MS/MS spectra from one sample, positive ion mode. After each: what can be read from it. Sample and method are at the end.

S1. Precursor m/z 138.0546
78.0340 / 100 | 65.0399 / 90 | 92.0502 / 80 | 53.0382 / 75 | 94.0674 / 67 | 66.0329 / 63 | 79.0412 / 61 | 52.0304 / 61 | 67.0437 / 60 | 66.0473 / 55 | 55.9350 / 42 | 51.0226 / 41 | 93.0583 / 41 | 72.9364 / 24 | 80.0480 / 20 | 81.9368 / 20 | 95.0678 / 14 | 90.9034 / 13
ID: The ion is C7H8NO2+. Likely class: Pyridines and derivatives. Eluted at 18 s.
Peak formulas, by exact mass: m/z 51.0226 C4H3+ (C3H5NO2 lost); m/z 53.0382 C4H5+ (C3H3NO2 lost); m/z 65.0399 C5H5+ (C2H3NO2 lost); m/z 66.0329 C4H4N+ (C3H4O2 lost); m/z 78.0340 C5H4N+ (C2H4O2 lost); m/z 80.0480 C5H6N+ (C2H2O2 lost); m/z 92.0502 C6H6N+ (CH2O2 lost)

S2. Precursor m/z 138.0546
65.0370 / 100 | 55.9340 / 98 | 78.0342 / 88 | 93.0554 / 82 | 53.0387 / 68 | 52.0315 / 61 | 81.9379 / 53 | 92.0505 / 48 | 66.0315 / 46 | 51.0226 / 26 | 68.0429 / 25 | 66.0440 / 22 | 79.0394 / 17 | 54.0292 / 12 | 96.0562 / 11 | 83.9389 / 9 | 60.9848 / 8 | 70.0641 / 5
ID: The ion is C7H8NO2+. Likely class: Pyridines and derivatives. Eluted at 91 s.
Peak formulas, by exact mass: m/z 51.0226 C4H3+ (C3H5NO2 lost); m/z 53.0387 C4H5+ (C3H3NO2 lost); m/z 65.0370 C5H5+ (C2H3NO2 lost); m/z 78.0342 C5H4N+ (C2H4O2 lost); m/z 92.0505 C6H6N+ (CH2O2 lost)

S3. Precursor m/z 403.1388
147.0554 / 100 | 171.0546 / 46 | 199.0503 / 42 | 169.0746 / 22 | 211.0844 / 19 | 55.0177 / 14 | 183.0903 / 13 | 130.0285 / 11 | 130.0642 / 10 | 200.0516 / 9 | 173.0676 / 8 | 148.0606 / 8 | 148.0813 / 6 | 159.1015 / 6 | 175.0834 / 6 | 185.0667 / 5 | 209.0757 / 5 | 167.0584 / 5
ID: Ion C22H19N4O4+, likely [M+H]+ of C22H18N4O4; structure open. Eluted at 142 s.
Peak formulas, by exact mass: m/z 55.0177 C3H3O+; m/z 130.0642 C9H8N+; m/z 147.0554 C8H7N2O+; m/z 167.0584 C11H7N2+; m/z 169.0746 C11H9N2+; m/z 171.0546 C10H7N2O+; m/z 183.0903 C12H11N2+; m/z 185.0667 C6H9N4O3+; m/z 199.0503 C11H7N2O2+
Candidates for C22H18N4O4 [M+H]+, with the chance of each: chaetominine, CC1C(=O)N2c3ccccc3C3(O)CC(n4cnc5ccccc5c4=O)C(=O)N1C23: 23%; Tryptoquivaline F, CC1NC2N(C1=O)c1ccccc1C21CC(n2cnc3ccccc3c2=O)C(=O)O1: 11%; none of these: 66%

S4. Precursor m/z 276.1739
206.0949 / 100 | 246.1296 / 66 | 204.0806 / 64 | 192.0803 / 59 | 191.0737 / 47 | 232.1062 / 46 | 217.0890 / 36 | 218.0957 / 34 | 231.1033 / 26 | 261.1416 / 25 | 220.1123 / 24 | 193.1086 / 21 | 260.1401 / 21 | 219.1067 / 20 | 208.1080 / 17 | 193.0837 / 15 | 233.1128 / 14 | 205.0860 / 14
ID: Ion C20H22N+, likely [M+H]+ of C20H21N; structure open. Eluted at 144 s.
Peak formulas, by exact mass: m/z 192.0803 C14H10N+ (C6H12 lost); m/z 204.0806 C15H10N+ (C5H12 lost); m/z 206.0949 C15H12N+ (C5H10 lost); m/z 218.0957 C16H12N+ (C4H10 lost); m/z 220.1123 C16H14N+ (C4H8 lost); m/z 246.1296 C18H16N+ (C2H6 lost); m/z 260.1401 C19H18N+ (CH4 lost)

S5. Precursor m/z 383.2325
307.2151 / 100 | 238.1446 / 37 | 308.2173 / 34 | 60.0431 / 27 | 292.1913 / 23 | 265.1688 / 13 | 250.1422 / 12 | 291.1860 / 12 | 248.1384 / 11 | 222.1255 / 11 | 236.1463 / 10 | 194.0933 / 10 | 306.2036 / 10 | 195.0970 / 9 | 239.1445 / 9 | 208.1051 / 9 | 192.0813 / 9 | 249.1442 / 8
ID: Ion C23H31N2O3+, likely [M+H]+ of C23H30N2O3; structure open. Eluted at 148 s.
Peak formulas, by exact mass: m/z 60.0431 C2H6NO+; m/z 192.0813 C14H10N+; m/z 222.1255 C16H16N+; m/z 238.1446 C13H20NO3+; m/z 239.1445 C17H19O+; m/z 250.1422 C14H20NO3+; m/z 265.1688 C18H21N2+; m/z 291.1860 C20H23N2+ (C3H8O3 lost); m/z 292.1913 C17H26NO3+ (C6H5N lost); m/z 306.2036 C18H28NO3+ (C5H3N lost); m/z 307.2151 C21H27N2+ (C2H4O3 lost)

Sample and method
Listed for the study as a whole: Scopulariopsis sp, Beauveria sp.
Mass spectrometer: 6545 Quadrupole Time-of-Flight
Study design: Extracts of many fungi co-isolated from a mullet fish gut were compared by GNPS molecular networking to find producers of scopularide lipodepsipeptides. The runs are extracts of different fungal isolates, with no replicated comparison groups.
Extract: ethyl acetate
Material: fungal culture extract
Strain: CMB-F036
Dataset: FISH LIBRARY Lipodepsipeptides
